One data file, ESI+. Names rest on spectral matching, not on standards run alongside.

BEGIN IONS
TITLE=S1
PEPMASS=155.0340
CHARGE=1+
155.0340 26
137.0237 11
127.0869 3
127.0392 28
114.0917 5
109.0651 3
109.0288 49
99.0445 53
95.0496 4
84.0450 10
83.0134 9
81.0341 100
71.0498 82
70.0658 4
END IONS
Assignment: patulin, C7H6O4, [M+H]+, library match (level 2). SMILES O=C1C=C2C(=CCOC2O)O1. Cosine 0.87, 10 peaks. RT 321 s.
Fragment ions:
71.0498 C4H7O+
81.0341 C5H5O+
83.0134 C4H3O2+
99.0445 C5H7O2+
109.0288 C6H5O2+
127.0392 C6H7O3+
137.0237 C7H5O3+
155.0340 C7H7O4+ (precursor)

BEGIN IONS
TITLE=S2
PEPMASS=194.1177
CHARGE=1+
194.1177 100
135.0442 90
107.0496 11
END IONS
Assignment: Ion formula C11H16NO2+; adduct and structure open. RT 326 s.
Fragment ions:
107.0496 C7H7O+
135.0442 C8H7O2+
194.1177 C11H16NO2+ (precursor)

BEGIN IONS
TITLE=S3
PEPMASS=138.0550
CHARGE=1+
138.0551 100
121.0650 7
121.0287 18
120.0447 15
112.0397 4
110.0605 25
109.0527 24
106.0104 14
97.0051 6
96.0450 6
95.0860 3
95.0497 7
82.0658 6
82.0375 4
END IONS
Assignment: Ion formula C7H8NO2+; adduct and structure open. RT 331 s.
Fragment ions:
82.0658 C5H8N+
95.0497 C6H7O+
96.0450 C5H6NO+
109.0527 C6H7NO+•
110.0605 C6H8NO+
112.0397 C5H6NO2+
120.0447 C7H6NO+
121.0287 C7H5O2+
138.0551 C7H8NO2+ (precursor)

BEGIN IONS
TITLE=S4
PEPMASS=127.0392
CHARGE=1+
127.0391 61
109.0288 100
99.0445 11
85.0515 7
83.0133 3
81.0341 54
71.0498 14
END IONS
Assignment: Ion formula C6H7O3+; adduct and structure open. RT 333 s.
Fragment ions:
71.0498 C4H7O+
81.0341 C5H5O+
99.0445 C5H7O2+
109.0288 C6H5O2+
127.0391 C6H7O3+ (precursor)

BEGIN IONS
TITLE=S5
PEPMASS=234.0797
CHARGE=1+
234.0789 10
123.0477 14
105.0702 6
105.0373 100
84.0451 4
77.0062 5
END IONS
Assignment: Ion formula probably C9H16NO4S+. RT 335 s.
Fragment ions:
77.0062 C2H5OS+
105.0373 C4H9OS+
105.0702 C8H9+
123.0477 C4H11O2S+
234.0789 C9H16NO4S+ (precursor)

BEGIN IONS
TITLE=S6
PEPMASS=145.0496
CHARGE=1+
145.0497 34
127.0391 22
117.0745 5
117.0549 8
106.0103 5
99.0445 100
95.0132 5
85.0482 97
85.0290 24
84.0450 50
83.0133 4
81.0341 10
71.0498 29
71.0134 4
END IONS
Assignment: Ion formula C6H9O4+; adduct and structure open. RT 342 s.
Fragment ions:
71.0498 C4H7O+
81.0341 C5H5O+
85.0290 C4H5O2+
95.0132 C5H3O2+
99.0445 C5H7O2+
117.0549 C5H9O3+
127.0391 C6H7O3+
145.0497 C6H9O4+ (precursor)

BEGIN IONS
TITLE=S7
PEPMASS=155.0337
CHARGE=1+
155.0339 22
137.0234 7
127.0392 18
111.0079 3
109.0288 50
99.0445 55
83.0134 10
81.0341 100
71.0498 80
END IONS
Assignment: Level 2: patulin | C7H6O4 | [M+H]+ | O=C1C=C2C(=CCOC2O)O1 No standard was run, so an isomer is possible. RT 345 s.
Fragment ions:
71.0498 C4H7O+
81.0341 C5H5O+
83.0134 C4H3O2+
99.0445 C5H7O2+
109.0288 C6H5O2+
111.0079 C5H3O3+
127.0392 C6H7O3+
137.0234 C7H5O3+
155.0339 C7H7O4+ (precursor)

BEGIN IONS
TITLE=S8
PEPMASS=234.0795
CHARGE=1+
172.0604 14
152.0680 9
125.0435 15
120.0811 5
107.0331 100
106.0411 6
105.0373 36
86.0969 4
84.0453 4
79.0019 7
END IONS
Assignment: No annotation. RT 346 s.

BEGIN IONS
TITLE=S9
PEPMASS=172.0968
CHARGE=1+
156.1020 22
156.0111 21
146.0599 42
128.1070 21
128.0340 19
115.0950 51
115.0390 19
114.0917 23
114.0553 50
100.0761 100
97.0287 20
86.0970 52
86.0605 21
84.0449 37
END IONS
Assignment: Ion formula C8H14NO3+; adduct and structure open. RT 346 s.
Fragment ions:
84.0449 C4H6NO+
86.0605 C4H8NO+
86.0970 C5H12N+
97.0287 C5H5O2+
100.0761 C5H10NO+
114.0553 C5H8NO2+
114.0917 C6H12NO+
115.0390 C5H7O3+
128.0340 C5H6NO3+
128.1070 C7H14NO+

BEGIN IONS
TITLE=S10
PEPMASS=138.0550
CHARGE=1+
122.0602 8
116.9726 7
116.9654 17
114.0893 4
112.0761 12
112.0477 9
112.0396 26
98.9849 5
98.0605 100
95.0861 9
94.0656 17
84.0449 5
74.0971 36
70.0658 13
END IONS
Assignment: Ion formula C7H8NO2+; adduct and structure open. RT 347 s.
Fragment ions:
84.0449 C4H6NO+
94.0656 C6H8N+
112.0396 C5H6NO2+

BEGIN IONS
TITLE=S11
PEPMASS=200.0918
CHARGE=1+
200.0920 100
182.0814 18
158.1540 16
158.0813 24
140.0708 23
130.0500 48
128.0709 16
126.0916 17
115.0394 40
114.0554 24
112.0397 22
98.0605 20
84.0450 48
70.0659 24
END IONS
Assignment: Ion formula C9H14NO4+; adduct and structure open. RT 349 s.
Fragment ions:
70.0659 C4H8N+
84.0450 C4H6NO+
98.0605 C5H8NO+
112.0397 C5H6NO2+
114.0554 C5H8NO2+
115.0394 C5H7O3+
126.0916 C7H12NO+
128.0709 C6H10NO2+
130.0500 C5H8NO3+
140.0708 C7H10NO2+
158.0813 C7H12NO3+
182.0814 C9H12NO3+
200.0920 C9H14NO4+ (precursor)

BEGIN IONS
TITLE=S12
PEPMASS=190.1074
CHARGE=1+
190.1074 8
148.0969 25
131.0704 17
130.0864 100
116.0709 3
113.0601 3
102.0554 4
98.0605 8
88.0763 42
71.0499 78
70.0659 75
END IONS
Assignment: Ion formula C8H16NO4+; adduct and structure open. RT 353 s.
Fragment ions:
70.0659 C4H8N+
71.0499 C4H7O+
88.0763 C4H10NO+
98.0605 C5H8NO+
102.0554 C4H8NO2+
130.0864 C6H12NO2+
131.0704 C6H11O3+
148.0969 C6H14NO3+
190.1074 C8H16NO4+ (precursor)

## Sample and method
Source given for the study: Streptomyces
Mass spectrometer: Q Exactive
Study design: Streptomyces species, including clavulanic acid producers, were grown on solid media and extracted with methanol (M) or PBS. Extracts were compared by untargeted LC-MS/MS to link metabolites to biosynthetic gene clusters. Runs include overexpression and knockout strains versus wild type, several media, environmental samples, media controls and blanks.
Sample metadata: extract: methanol; genotype: wild type
Title: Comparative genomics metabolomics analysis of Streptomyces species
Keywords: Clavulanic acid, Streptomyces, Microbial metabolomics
